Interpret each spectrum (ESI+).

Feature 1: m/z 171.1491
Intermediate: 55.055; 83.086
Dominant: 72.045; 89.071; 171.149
Likely formula C9H18N2O ([M+H]+, ion C9H19N2O+). It comes off at 828 s.
Chance of each structure for C9H18N2O [M+H]+: 3-Cyclohexyl-1,1-dimethylurea, CN(C)C(=O)NC1CCCCC1 (28%); not listed (72%)
Peak assignments: 55.055 C4H7+ (C5H12N2O lost); 72.045 C3H6NO+ (C6H13N lost); 83.086 C6H11+ (C3H8N2O lost); 89.071 C3H9N2O+ (C6H10 lost); 171.149 C9H19N2O+ (precursor)

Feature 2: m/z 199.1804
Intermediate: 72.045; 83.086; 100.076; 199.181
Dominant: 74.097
Likely formula C11H22N2O ([M+H]+, ion C11H23N2O+). Likely class: Organic carbonic acids and derivatives. It comes off at 831 s.
Chance of each structure for C11H22N2O [M+H]+: 3-cyclohexyl-1,1-diethylurea, CCN(CC)C(=O)NC1CCCCC1 (20%); not listed (80%)
Peak assignments: 72.045 C3H6NO+ (C8H17N lost); 74.097 C4H12N+ (C7H11NO lost); 83.086 C6H11+ (C5H12N2O lost); 100.076 C5H10NO+ (C6H13N lost); 199.181 C11H23N2O+ (precursor)

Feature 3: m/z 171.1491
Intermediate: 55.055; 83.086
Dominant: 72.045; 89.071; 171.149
Likely formula C9H18N2O ([M+H]+, ion C9H19N2O+). It comes off at 833 s.
Chance of each structure for C9H18N2O [M+H]+: 3-Cyclohexyl-1,1-dimethylurea, CN(C)C(=O)NC1CCCCC1 (28%); not listed (72%)
Peak assignments: 55.055 C4H7+ (C5H12N2O lost); 72.045 C3H6NO+ (C6H13N lost); 83.086 C6H11+ (C3H8N2O lost); 89.071 C3H9N2O+ (C6H10 lost); 171.149 C9H19N2O+ (precursor)

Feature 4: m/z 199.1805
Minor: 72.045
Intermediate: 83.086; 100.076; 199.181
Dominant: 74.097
Likely formula C11H22N2O ([M+H]+, ion C11H23N2O+). Likely class: Organic carbonic acids and derivatives. It comes off at 836 s.
Chance of each structure for C11H22N2O [M+H]+: 3-cyclohexyl-1,1-diethylurea, CCN(CC)C(=O)NC1CCCCC1 (20%); not listed (80%)
Peak assignments: 72.045 C3H6NO+ (C8H17N lost); 74.097 C4H12N+ (C7H11NO lost); 83.086 C6H11+ (C5H12N2O lost); 100.076 C5H10NO+ (C6H13N lost); 199.181 C11H23N2O+ (precursor)

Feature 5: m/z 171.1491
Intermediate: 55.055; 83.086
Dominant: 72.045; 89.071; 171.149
Likely formula C9H18N2O ([M+H]+, ion C9H19N2O+). It comes off at 839 s.
Chance of each structure for C9H18N2O [M+H]+: 3-Cyclohexyl-1,1-dimethylurea, CN(C)C(=O)NC1CCCCC1 (28%); not listed (72%)
Peak assignments: 55.055 C4H7+ (C5H12N2O lost); 72.045 C3H6NO+ (C6H13N lost); 83.086 C6H11+ (C3H8N2O lost); 89.071 C3H9N2O+ (C6H10 lost); 171.149 C9H19N2O+ (precursor)

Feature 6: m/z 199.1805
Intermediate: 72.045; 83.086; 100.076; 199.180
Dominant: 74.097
Likely formula C11H22N2O ([M+H]+, ion C11H23N2O+). Likely class: Organic carbonic acids and derivatives. It comes off at 842 s.
Chance of each structure for C11H22N2O [M+H]+: 3-cyclohexyl-1,1-diethylurea, CCN(CC)C(=O)NC1CCCCC1 (20%); not listed (80%)
Peak assignments: 72.045 C3H6NO+ (C8H17N lost); 74.097 C4H12N+ (C7H11NO lost); 83.086 C6H11+ (C5H12N2O lost); 100.076 C5H10NO+ (C6H13N lost); 199.180 C11H23N2O+ (precursor)

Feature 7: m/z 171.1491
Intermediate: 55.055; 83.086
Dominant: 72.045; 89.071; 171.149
Likely formula C9H18N2O ([M+H]+, ion C9H19N2O+). It comes off at 844 s.
Chance of each structure for C9H18N2O [M+H]+: 3-Cyclohexyl-1,1-dimethylurea, CN(C)C(=O)NC1CCCCC1 (28%); not listed (72%)
Peak assignments: 55.055 C4H7+ (C5H12N2O lost); 72.045 C3H6NO+ (C6H13N lost); 83.086 C6H11+ (C3H8N2O lost); 89.071 C3H9N2O+ (C6H10 lost); 171.149 C9H19N2O+ (precursor)

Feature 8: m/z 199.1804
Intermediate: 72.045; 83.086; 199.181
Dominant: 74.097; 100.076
Likely formula C11H22N2O ([M+H]+, ion C11H23N2O+). Likely class: Organic carbonic acids and derivatives. It comes off at 847 s.
Chance of each structure for C11H22N2O [M+H]+: 3-cyclohexyl-1,1-diethylurea, CCN(CC)C(=O)NC1CCCCC1 (20%); not listed (80%)
Peak assignments: 72.045 C3H6NO+ (C8H17N lost); 74.097 C4H12N+ (C7H11NO lost); 83.086 C6H11+ (C5H12N2O lost); 100.076 C5H10NO+ (C6H13N lost); 199.181 C11H23N2O+ (precursor)

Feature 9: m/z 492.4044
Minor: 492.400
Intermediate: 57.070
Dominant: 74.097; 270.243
Ion C30H54NO4+; neutral C30H53NO4, RDBE 5; structure open. It comes off at 850 s.
Peak assignments: 57.070 C4H9+; 74.097 C4H12N+; 270.243 C16H32NO2+

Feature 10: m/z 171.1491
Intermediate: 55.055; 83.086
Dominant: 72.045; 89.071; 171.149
Likely formula C9H18N2O ([M+H]+, ion C9H19N2O+). It comes off at 850 s.
Chance of each structure for C9H18N2O [M+H]+: 3-Cyclohexyl-1,1-dimethylurea, CN(C)C(=O)NC1CCCCC1 (28%); not listed (72%)
Peak assignments: 55.055 C4H7+ (C5H12N2O lost); 72.045 C3H6NO+ (C6H13N lost); 83.086 C6H11+ (C3H8N2O lost); 89.071 C3H9N2O+ (C6H10 lost); 171.149 C9H19N2O+ (precursor)

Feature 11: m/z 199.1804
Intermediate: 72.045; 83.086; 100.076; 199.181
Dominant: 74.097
Likely formula C11H22N2O ([M+H]+, ion C11H23N2O+). Likely class: Organic carbonic acids and derivatives. It comes off at 852 s.
Chance of each structure for C11H22N2O [M+H]+: 3-cyclohexyl-1,1-diethylurea, CCN(CC)C(=O)NC1CCCCC1 (20%); not listed (80%)
Peak assignments: 72.045 C3H6NO+ (C8H17N lost); 74.097 C4H12N+ (C7H11NO lost); 83.086 C6H11+ (C5H12N2O lost); 100.076 C5H10NO+ (C6H13N lost); 199.181 C11H23N2O+ (precursor)

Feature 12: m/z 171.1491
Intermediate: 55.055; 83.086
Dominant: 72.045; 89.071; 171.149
Likely formula C9H18N2O ([M+H]+, ion C9H19N2O+). It comes off at 855 s.
Chance of each structure for C9H18N2O [M+H]+: 3-Cyclohexyl-1,1-dimethylurea, CN(C)C(=O)NC1CCCCC1 (28%); not listed (72%)
Peak assignments: 55.055 C4H7+ (C5H12N2O lost); 72.045 C3H6NO+ (C6H13N lost); 83.086 C6H11+ (C3H8N2O lost); 89.071 C3H9N2O+ (C6H10 lost); 171.149 C9H19N2O+ (precursor)

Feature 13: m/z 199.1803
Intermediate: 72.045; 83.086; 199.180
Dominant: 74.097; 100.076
Likely formula C11H22N2O ([M+H]+, ion C11H23N2O+). Likely class: Organic carbonic acids and derivatives. It comes off at 858 s.
Chance of each structure for C11H22N2O [M+H]+: 3-cyclohexyl-1,1-diethylurea, CCN(CC)C(=O)NC1CCCCC1 (20%); not listed (80%)
Peak assignments: 72.045 C3H6NO+ (C8H17N lost); 74.097 C4H12N+ (C7H11NO lost); 83.086 C6H11+ (C5H12N2O lost); 100.076 C5H10NO+ (C6H13N lost); 199.180 C11H23N2O+ (precursor)

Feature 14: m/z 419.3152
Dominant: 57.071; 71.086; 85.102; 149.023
Formula C26H42O4 ([M+H]+), rings plus double bonds: 6. No structure assigned. It comes off at 859 s.
Peak assignments: 57.071 C4H9+; 71.086 C5H11+; 85.102 C6H13+; 149.023 C8H5O3+

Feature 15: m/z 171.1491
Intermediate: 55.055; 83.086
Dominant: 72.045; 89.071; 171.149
Likely formula C9H18N2O ([M+H]+, ion C9H19N2O+). It comes off at 861 s.
Chance of each structure for C9H18N2O [M+H]+: 3-Cyclohexyl-1,1-dimethylurea, CN(C)C(=O)NC1CCCCC1 (28%); not listed (72%)
Peak assignments: 55.055 C4H7+ (C5H12N2O lost); 72.045 C3H6NO+ (C6H13N lost); 83.086 C6H11+ (C3H8N2O lost); 89.071 C3H9N2O+ (C6H10 lost); 171.149 C9H19N2O+ (precursor)

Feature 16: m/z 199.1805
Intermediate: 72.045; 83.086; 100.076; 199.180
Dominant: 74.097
Likely formula C11H22N2O ([M+H]+, ion C11H23N2O+). Likely class: Organic carbonic acids and derivatives. It comes off at 863 s.
Chance of each structure for C11H22N2O [M+H]+: 3-cyclohexyl-1,1-diethylurea, CCN(CC)C(=O)NC1CCCCC1 (20%); not listed (80%)
Peak assignments: 72.045 C3H6NO+ (C8H17N lost); 74.097 C4H12N+ (C7H11NO lost); 83.086 C6H11+ (C5H12N2O lost); 100.076 C5H10NO+ (C6H13N lost); 199.180 C11H23N2O+ (precursor)

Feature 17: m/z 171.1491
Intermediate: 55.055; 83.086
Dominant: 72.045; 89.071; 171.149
Likely formula C9H18N2O ([M+H]+, ion C9H19N2O+). It comes off at 866 s.
Chance of each structure for C9H18N2O [M+H]+: 3-Cyclohexyl-1,1-dimethylurea, CN(C)C(=O)NC1CCCCC1 (28%); not listed (72%)
Peak assignments: 55.055 C4H7+ (C5H12N2O lost); 72.045 C3H6NO+ (C6H13N lost); 83.086 C6H11+ (C3H8N2O lost); 89.071 C3H9N2O+ (C6H10 lost); 171.149 C9H19N2O+ (precursor)

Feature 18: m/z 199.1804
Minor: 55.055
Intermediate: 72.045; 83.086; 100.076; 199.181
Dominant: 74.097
Likely formula C11H22N2O ([M+H]+, ion C11H23N2O+). Likely class: Organic carbonic acids and derivatives. It comes off at 868 s.
Chance of each structure for C11H22N2O [M+H]+: 3-cyclohexyl-1,1-diethylurea, CCN(CC)C(=O)NC1CCCCC1 (20%); not listed (80%)
Peak assignments: 55.055 C4H7+ (C7H16N2O lost); 72.045 C3H6NO+ (C8H17N lost); 74.097 C4H12N+ (C7H11NO lost); 83.086 C6H11+ (C5H12N2O lost); 100.076 C5H10NO+ (C6H13N lost); 199.181 C11H23N2O+ (precursor)

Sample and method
Mass spectrometer: Q Exactive HF
Preparation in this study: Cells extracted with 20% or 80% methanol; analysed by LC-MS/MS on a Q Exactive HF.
Run type: medium control
Extract: 80% methanol
Medium: LB
Dataset: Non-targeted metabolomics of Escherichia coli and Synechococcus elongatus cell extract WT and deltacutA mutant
Tags: CutA, PII-like
